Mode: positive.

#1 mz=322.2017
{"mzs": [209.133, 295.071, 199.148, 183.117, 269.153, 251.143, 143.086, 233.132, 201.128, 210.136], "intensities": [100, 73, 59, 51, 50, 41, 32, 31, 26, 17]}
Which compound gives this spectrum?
Likely formula C18H24O4 ([M+NH4]+, ion C18H28NO4+). Estimated probability 0.97. RT = 3.7 min.
Peak formulas, by exact mass: m/z 143.086 C11H11+; m/z 199.148 C15H19+; m/z 201.128 C14H17O+; m/z 209.133 C16H17+; m/z 233.132 C18H17+; m/z 251.143 C18H19O+; m/z 269.153 C18H21O2+

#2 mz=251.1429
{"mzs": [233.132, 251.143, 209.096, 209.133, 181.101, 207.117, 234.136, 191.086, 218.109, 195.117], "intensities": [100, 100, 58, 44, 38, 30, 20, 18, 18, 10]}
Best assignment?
Ion formula C18H19O+; adduct and structure open. Estimated probability 0.99. May be an in-source fragment of scan 1. RT = 3.7 min.
Peak formulas, by exact mass: m/z 181.101 C14H13+; m/z 191.086 C15H11+; m/z 195.117 C15H15+; m/z 207.117 C16H15+; m/z 209.096 C15H13O+; m/z 209.133 C16H17+; m/z 218.109 C17H14+•; m/z 233.132 C18H17+; m/z 251.143 precursor

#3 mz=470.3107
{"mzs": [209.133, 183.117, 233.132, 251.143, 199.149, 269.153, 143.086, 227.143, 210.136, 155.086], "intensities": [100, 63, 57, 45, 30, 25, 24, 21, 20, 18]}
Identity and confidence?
Likely formula C25H40O7 ([M+NH4]+, ion C25H44NO7+). Estimated probability 0.96. RT = 3.7 min.
Peak formulas, by exact mass: m/z 143.086 C11H11+; m/z 155.086 C12H11+; m/z 183.117 C14H15+; m/z 199.149 C15H19+; m/z 209.133 C16H17+; m/z 227.143 C16H19O+; m/z 233.132 C18H17+; m/z 251.143 C18H19O+
Structure candidates for C25H40O7 [M+NH4]+, most likely first: CCCC(C)(C)C(=O)OC1CC(O)C=C2C=CC(C)C(CCC(O)CC(O)CC(=O)O)C21 4%; CCC(C)C(=O)OC1CC(O)C=C2C=CC(C)C(CCC(CC(O)CC(=O)OC)OC)C21 4%; CCOC(=O)CC(O)CC(O)CCC1C(C)C=CC2=CC(O)CC(OC(=O)C(C)CC)C21 (in silico) 3%; not listed 89%

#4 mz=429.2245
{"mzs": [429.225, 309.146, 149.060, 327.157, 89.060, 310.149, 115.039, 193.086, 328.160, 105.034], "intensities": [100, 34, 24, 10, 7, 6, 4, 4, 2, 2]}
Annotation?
Likely formula C23H34O6 ([M+Na]+, ion C23H34NaO6+). This ion alone may not settle the call. Estimated probability 0.92. RT = 4.0 min.
Peak formulas, by exact mass: m/z 105.034 C7H5O+; m/z 115.039 C5H7O3+; m/z 149.060 C9H9O2+; m/z 193.086 C11H13O3+; m/z 309.146 C18H22NaO3+; m/z 327.157 C18H24NaO4+; m/z 429.225 precursor

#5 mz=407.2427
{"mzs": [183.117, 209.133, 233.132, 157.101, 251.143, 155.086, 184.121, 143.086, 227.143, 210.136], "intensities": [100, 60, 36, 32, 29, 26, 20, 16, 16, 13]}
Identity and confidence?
Level 3: related to the [M+H]+ ion of Mevinic acid, CCC(C)C(=O)OC1CCC=C2C=CC(C)C(CCC(O)CC(O)CC(=O)O)C21, with -H2 (-2.0157 Da). Formula C23H34O6, [M+H]+. Treat the relationship as a lead only. RT = 4.0 min.
Peak formulas, by exact mass: m/z 143.086 C11H11+; m/z 155.086 C12H11+; m/z 157.101 C12H13+; m/z 183.117 C14H15+; m/z 209.133 C16H17+; m/z 227.143 C16H19O+

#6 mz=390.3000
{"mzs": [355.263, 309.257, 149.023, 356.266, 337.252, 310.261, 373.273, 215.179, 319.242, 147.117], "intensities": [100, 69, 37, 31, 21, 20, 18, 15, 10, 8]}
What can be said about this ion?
Ion formula C24H40NO3+; adduct and structure open. Class: Steroids and steroid derivatives. Estimated probability 0.99. RT = 4.1 min.
Peak formulas, by exact mass: m/z 147.117 C11H15+; m/z 149.023 C8H5O3+; m/z 215.179 C16H23+; m/z 309.257 C23H33+; m/z 319.242 C24H31+; m/z 337.252 C24H33O+; m/z 355.263 C24H35O2+; m/z 373.273 C24H37O3+

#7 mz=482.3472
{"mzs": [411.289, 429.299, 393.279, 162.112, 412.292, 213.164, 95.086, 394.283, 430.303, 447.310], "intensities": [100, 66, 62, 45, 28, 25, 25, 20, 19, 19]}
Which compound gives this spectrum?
Ion formula C27H48NO6+; adduct and structure open. Class: Steroids and steroid derivatives. Estimated probability 0.99. RT = 4.1 min.
Peak formulas, by exact mass: m/z 95.086 C7H11+; m/z 162.112 C7H16NO3+; m/z 213.164 C16H21+; m/z 393.279 C27H37O2+; m/z 411.289 C27H39O3+; m/z 429.299 C27H41O4+; m/z 447.310 C27H43O5+

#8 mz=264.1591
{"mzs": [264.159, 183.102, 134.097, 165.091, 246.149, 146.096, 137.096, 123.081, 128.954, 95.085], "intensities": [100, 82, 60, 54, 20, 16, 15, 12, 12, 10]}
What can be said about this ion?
Ion formula C15H22NO3+; adduct and structure open. Estimated probability 0.99. RT = 4.2 min.
Peak formulas, by exact mass: m/z 95.085 C7H11+; m/z 123.081 C8H11O+; m/z 134.097 C9H12N+; m/z 137.096 C9H13O+; m/z 146.096 C10H12N+; m/z 165.091 C10H13O2+; m/z 183.102 C10H15O3+; m/z 246.149 C15H20NO2+; m/z 264.159 precursor

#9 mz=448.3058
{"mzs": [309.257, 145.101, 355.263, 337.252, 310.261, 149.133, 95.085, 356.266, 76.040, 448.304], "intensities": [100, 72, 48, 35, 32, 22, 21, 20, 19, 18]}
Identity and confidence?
Ion formula C26H42NO5+; adduct and structure open. Class: Steroids and steroid derivatives. Estimated probability 1.00. RT = 4.2 min.
Peak formulas, by exact mass: m/z 76.040 C2H6NO2+; m/z 95.085 C7H11+; m/z 145.101 C11H13+; m/z 149.133 C11H17+; m/z 309.257 C23H33+; m/z 337.252 C24H33O+; m/z 355.263 C24H35O2+; m/z 448.304 precursor

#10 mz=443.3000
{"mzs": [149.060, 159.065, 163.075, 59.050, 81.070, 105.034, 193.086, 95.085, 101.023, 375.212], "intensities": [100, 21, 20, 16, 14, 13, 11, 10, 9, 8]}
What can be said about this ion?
Ion formula C24H43O7+; adduct and structure open. This ion alone may not settle the call. Estimated probability 0.90. RT = 4.2 min.
Peak formulas, by exact mass: m/z 59.050 C3H7O+; m/z 81.070 C6H9+; m/z 95.085 C7H11+; m/z 101.023 C4H5O3+; m/z 105.034 C7H5O+; m/z 149.060 C9H9O2+; m/z 159.065 C7H11O4+; m/z 163.075 C10H11O2+; m/z 193.086 C11H13O3+

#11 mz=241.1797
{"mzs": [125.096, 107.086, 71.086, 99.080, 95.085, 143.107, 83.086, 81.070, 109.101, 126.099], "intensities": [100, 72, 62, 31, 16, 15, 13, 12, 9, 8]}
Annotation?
Ion formula C14H25O3+; adduct and structure open. Estimated probability 0.93. RT = 4.2 min.
Peak formulas, by exact mass: m/z 71.086 C5H11+; m/z 81.070 C6H9+; m/z 83.086 C6H11+; m/z 95.085 C7H11+; m/z 99.080 C6H11O+; m/z 107.086 C8H11+; m/z 109.101 C8H13+; m/z 125.096 C8H13O+; m/z 143.107 C8H15O2+

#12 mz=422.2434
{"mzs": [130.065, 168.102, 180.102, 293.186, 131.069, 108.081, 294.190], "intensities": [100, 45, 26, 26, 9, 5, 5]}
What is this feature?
Likely formula C25H31N3O3 ([M+H]+, ion C25H32N3O3+). Estimated probability 0.90. RT = 4.2 min.
Peak formulas, by exact mass: m/z 108.081 C7H10N+; m/z 130.065 C9H8N+; m/z 168.102 C9H14NO2+; m/z 180.102 C10H14NO2+; m/z 293.186 C16H25N2O3+

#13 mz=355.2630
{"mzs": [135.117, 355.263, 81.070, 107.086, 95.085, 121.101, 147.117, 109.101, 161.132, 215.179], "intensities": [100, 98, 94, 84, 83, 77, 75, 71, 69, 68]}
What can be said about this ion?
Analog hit: ChenoDeoxyCholic acid | CC(CCC(=O)O)C1CCC2C3C(O)CC4CC(O)CCC4(C)C3CCC12C | [M+H-2H2O]+ | delta -2.0157 | -H2. Ion formula C24H35O2+. The link is tentative. RT = 4.3 min.
Peak formulas, by exact mass: m/z 81.070 C6H9+; m/z 95.085 C7H11+; m/z 107.086 C8H11+; m/z 109.101 C8H13+; m/z 121.101 C9H13+; m/z 135.117 C10H15+; m/z 147.117 C11H15+; m/z 161.132 C12H17+; m/z 215.179 C16H23+; m/z 355.263 precursor

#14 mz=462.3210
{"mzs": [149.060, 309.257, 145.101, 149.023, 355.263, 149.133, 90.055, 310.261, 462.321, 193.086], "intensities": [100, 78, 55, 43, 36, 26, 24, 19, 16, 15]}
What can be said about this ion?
Ion formula probably C27H44NO5+. Class: Steroids and steroid derivatives. Estimated probability 0.69. RT = 4.3 min.
Peak formulas, by exact mass: m/z 90.055 C3H8NO2+; m/z 145.101 C11H13+; m/z 149.023 C8H5O3+; m/z 149.060 C9H9O2+; m/z 149.133 C11H17+; m/z 193.086 C11H13O3+; m/z 309.257 C23H33+; m/z 355.263 C24H35O2+; m/z 462.321 precursor

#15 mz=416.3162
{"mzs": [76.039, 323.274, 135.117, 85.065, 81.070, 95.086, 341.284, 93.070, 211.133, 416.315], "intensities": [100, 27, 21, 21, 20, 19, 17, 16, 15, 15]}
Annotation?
Ion formula C26H42NO3+; adduct and structure open. Class: Steroids and steroid derivatives. Estimated probability 1.00. RT = 4.3 min.
Peak formulas, by exact mass: m/z 76.039 C2H6NO2+; m/z 81.070 C6H9+; m/z 85.065 C5H9O+; m/z 93.070 C7H9+; m/z 95.086 C7H11+; m/z 135.117 C10H15+; m/z 211.133 C12H19O3+; m/z 323.274 C24H35+; m/z 341.284 C24H37O+; m/z 416.315 precursor

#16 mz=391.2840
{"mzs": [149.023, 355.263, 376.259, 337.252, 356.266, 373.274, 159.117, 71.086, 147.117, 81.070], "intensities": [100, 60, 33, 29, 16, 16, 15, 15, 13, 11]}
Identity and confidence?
Ion formula C24H39O4+; adduct and structure open. Class: Steroids and steroid derivatives. Estimated probability 0.99. RT = 4.6 min.
Peak formulas, by exact mass: m/z 71.086 C5H11+; m/z 81.070 C6H9+; m/z 147.117 C11H15+; m/z 149.023 C8H5O3+; m/z 159.117 C12H15+; m/z 337.252 C24H33O+; m/z 355.263 C24H35O2+; m/z 373.274 C24H37O3+
Structure candidates for C24H38O4 [M+H]+, most likely first: 3beta,7beta-Dihydroxychol-5-en-24-oic Acid, CC(CCC(=O)O)C1CCC2C3C(O)C=C4CC(O)CCC4(C)C3CCC12C 9%; 6beta-Hydroxy-3-oxo-5beta-cholan-24-oic Acid, CC(CCC(=O)O)C1CCC2C3CC(O)C4CC(=O)CCC4(C)C3CCC12C 5%; 3beta-Hydroxy-11-oxo-5beta-cholan-24-oic Acid, CC(CCC(=O)O)C1CCC2C3CCC4CC(O)CCC4(C)C3C(=O)CC12C 4%; 3alpha,12beta-Dihydroxy-5beta-chol-9(11)-en-24-oic Acid, CC(CCC(=O)O)C1CCC2C3CCC4CC(O)CCC4(C)C3=CC(O)C12C 3%; not listed 79%

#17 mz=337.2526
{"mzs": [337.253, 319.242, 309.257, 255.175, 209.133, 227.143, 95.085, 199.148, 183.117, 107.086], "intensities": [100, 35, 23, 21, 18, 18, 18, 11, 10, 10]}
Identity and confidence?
Ion formula C24H33O+; adduct and structure open. Estimated probability 0.90. RT = 4.7 min.
Peak formulas, by exact mass: m/z 95.085 C7H11+; m/z 107.086 C8H11+; m/z 183.117 C14H15+; m/z 199.148 C15H19+; m/z 209.133 C16H17+; m/z 227.143 C16H19O+; m/z 255.175 C18H23O+; m/z 309.257 C23H33+; m/z 319.242 C24H31+; m/z 337.253 precursor

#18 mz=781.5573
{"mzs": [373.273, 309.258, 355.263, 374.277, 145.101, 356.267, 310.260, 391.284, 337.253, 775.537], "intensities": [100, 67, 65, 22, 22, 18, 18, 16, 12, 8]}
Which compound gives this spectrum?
Ion formula C48H77O8+; adduct and structure open. Class: Steroids and steroid derivatives. Estimated probability 1.00. RT = 4.7 min.
Peak formulas, by exact mass: m/z 145.101 C11H13+; m/z 309.258 C23H33+; m/z 337.253 C24H33O+; m/z 355.263 C24H35O2+; m/z 373.273 C24H37O3+; m/z 391.284 C24H39O4+

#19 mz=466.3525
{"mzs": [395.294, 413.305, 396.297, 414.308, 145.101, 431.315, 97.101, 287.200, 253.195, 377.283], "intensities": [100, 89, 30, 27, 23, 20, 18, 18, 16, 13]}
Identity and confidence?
Level 3: related to the [M+NH4]+ ion of trihydroxycholestanoic acid, CC(CCCC(C)C1CCC2C3C(O)CC4CC(O)CCC4(C)C3CC(O)C12C)C(=O)O, with -H2 (-2.0157 Da). Formula C27H44O5, [M+NH4]+. The link is tentative. RT = 4.7 min.
Peak formulas, by exact mass: m/z 97.101 C7H13+; m/z 145.101 C11H13+; m/z 253.195 C19H25+; m/z 377.283 C27H37O+; m/z 395.294 C27H39O2+; m/z 413.305 C27H41O3+; m/z 431.315 C27H43O4+

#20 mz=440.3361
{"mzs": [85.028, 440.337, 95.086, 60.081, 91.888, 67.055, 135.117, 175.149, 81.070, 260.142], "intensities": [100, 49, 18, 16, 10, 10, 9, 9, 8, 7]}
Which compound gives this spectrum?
Level 3: CAR 18:2;O | C25H45NO5 | [M+H]+. RT = 4.8 min.
Peak formulas, by exact mass: m/z 60.081 C3H10N+; m/z 67.055 C5H7+; m/z 81.070 C6H9+; m/z 85.028 C4H5O2+; m/z 95.086 C7H11+; m/z 135.117 C10H15+; m/z 175.149 C13H19+; m/z 440.337 precursor

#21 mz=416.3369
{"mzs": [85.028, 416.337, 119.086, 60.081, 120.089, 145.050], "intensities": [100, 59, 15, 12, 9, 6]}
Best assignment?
Fragments are those of a acylcarnitine. Mass fits CAR 16:0;O, C23H45NO5, as [M+H]+. RT = 4.9 min.
Peak formulas, by exact mass: m/z 60.081 C3H10N+; m/z 85.028 C4H5O2+; m/z 119.086 C9H11+; m/z 145.050 C6H9O4+; m/z 416.337 precursor

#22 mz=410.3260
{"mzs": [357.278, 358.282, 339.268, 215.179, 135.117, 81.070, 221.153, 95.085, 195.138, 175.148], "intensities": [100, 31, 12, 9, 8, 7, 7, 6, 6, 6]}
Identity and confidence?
Ion formula C24H44NO4+; adduct and structure open. Class: Steroids and steroid derivatives. Estimated probability 1.00. RT = 4.9 min.
Peak formulas, by exact mass: m/z 81.070 C6H9+; m/z 95.085 C7H11+; m/z 135.117 C10H15+; m/z 175.148 C13H19+; m/z 195.138 C12H19O2+; m/z 215.179 C16H23+; m/z 221.153 C14H21O2+; m/z 339.268 C24H35O+; m/z 357.278 C24H37O2+

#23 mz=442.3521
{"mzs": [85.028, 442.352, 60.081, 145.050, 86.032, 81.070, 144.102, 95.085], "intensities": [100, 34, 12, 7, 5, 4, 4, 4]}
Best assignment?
Lipid: CAR 18:1;O (C25H47NO5, [M+H]+). The places of the oxygens and of any double bond are not determined. RT = 5.0 min.
Peak formulas, by exact mass: m/z 60.081 C3H10N+; m/z 81.070 C6H9+; m/z 85.028 C4H5O2+; m/z 95.085 C7H11+; m/z 144.102 C7H14NO2+; m/z 145.050 C6H9O4+; m/z 442.352 precursor

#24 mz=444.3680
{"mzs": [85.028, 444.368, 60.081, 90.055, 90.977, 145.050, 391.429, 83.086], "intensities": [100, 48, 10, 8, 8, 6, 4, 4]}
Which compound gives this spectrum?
acylcarnitine; CAR 18:0;O; C25H49NO5; [M+H]+. RT = 5.3 min.
Peak formulas, by exact mass: m/z 60.081 C3H10N+; m/z 83.086 C6H11+; m/z 85.028 C4H5O2+; m/z 90.055 C3H8NO2+; m/z 145.050 C6H9O4+; m/z 444.368 precursor

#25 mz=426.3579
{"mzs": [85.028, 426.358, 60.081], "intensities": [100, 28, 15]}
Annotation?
Ion formula C25H48NO4+; adduct and structure open. Estimated probability 1.00. RT = 5.5 min.
Peak formulas, by exact mass: m/z 60.081 C3H10N+; m/z 85.028 C4H5O2+; m/z 426.358 precursor

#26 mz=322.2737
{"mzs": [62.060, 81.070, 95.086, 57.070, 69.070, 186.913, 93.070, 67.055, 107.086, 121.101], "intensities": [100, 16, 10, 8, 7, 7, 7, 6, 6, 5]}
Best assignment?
Level 3: NAE 18:3 | C20H35NO2 | [M+H]+. RT = 5.6 min.
Peak formulas, by exact mass: m/z 57.070 C4H9+; m/z 62.060 C2H8NO+; m/z 67.055 C5H7+; m/z 69.070 C5H9+; m/z 81.070 C6H9+; m/z 93.070 C7H9+; m/z 95.086 C7H11+; m/z 107.086 C8H11+; m/z 121.101 C9H13+

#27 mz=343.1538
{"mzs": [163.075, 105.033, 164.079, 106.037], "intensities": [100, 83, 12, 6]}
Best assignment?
Ion formula C20H23O5+; adduct and structure open. Class: Benzene and substituted derivatives. Estimated probability 1.00. RT = 5.7 min.
Peak formulas, by exact mass: m/z 105.033 C7H5O+; m/z 163.075 C10H11O2+

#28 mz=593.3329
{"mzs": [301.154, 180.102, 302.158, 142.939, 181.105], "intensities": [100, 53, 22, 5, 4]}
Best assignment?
Ion formula C33H45N4O6+; adduct and structure open. Class: Tetrapyrroles and derivatives. Estimated probability 1.00. RT = 5.7 min.
Peak formulas, by exact mass: m/z 180.102 C10H14NO2+; m/z 301.154 C17H21N2O3+

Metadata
Species: Homo sapiens
Instrument: Q Exactive
Preparation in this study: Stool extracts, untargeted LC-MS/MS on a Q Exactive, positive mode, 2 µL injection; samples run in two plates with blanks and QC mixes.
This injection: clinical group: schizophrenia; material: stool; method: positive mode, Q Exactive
Project: Schizophrenia and aging study
